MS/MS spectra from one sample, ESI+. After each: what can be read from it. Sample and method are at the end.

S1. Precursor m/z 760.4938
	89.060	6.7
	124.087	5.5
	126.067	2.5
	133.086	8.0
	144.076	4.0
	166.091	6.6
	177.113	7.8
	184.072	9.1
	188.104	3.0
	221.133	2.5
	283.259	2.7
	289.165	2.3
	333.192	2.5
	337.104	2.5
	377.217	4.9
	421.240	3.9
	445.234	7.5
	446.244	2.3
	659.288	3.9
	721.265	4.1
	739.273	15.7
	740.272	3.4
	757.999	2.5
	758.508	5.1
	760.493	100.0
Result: Precursor ion composition C43H71NO8P+; no structure assigned. Retention time: 8.3 min.
Peaks: 760.493: C43H71NO8P+ precursor; 446.244: C25H37NO4P+; 445.234: C22H38O7P+; 221.133: C17H17+; 184.072: C5H15NO4P+

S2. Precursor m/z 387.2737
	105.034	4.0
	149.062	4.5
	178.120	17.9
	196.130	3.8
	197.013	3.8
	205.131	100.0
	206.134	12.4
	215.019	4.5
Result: The ion is C20H36N4NaO2+. (p = 0.98). Retention time: 3.7 min.
Peaks: 205.131: C10H18N2NaO+; 178.120: C9H17NNaO+

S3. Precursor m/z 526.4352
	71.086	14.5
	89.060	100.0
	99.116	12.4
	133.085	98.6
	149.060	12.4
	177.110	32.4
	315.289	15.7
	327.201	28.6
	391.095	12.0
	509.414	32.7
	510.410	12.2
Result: Ion C27H60NO8+, likely [M+NH4]+ of C27H56O8; structure open. (p = 0.94). Retention time: 7.4 min.
Peaks: 327.201: C14H31O8+; 149.060: C9H9O2+; 99.116: C7H15+; 71.086: C5H11+
Chance of each structure for C27H56O8 [M+NH4]+: CCCCCCCCCCCCCOCCOCCOCCOCCOCCOCCOCCO, p=19%; CCCCCCCCCCCC(C)OCCOCCOCCOCCOCCOCCOCCO (in silico), p=10%; none of these, p=71%

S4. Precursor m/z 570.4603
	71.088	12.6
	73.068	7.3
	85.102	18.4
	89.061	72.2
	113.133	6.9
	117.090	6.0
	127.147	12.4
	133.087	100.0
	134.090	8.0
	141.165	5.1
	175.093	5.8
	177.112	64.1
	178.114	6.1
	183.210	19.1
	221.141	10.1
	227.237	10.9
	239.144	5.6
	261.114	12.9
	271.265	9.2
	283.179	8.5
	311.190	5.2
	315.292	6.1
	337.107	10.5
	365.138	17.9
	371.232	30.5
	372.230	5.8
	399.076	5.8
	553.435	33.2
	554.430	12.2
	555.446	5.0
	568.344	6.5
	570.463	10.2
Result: Ion C29H64NO9+, likely [M+NH4]+ of C29H60O9; structure open. (p = 0.92). Retention time: 7.5 min.
Peaks: 570.463: C29H64NO9+ precursor; 554.430: C28H60NO9+ (CH4 lost); 553.435: C29H61O9+ (NH3 lost); 371.232: C16H35O9+; 271.265: C17H35O2+; 239.144: C17H19O+; 227.237: C15H31O+; 183.210: C13H27+; 177.112: C8H17O4+; 141.165: C10H21+; 133.087: C6H13O3+; 127.147: C9H19+; 117.090: C6H13O2+; 113.133: C8H17+; 89.061: C4H9O2+; 85.102: C6H13+
Chance of each structure for C29H60O9 [M+NH4]+: CCCCCCCCCCCCCOCCOCCOCCOCCOCCOCCOCCOCCO, p=33%; CC(C)CCCCCCCCCCOCCOCCOCCOCCOCCOCCOCCOCCO, p=7%; none of these, p=60%

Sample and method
MS platform: maXis
Run type: blank
Method: C18 RP-UPLC maXis Impact positive mode
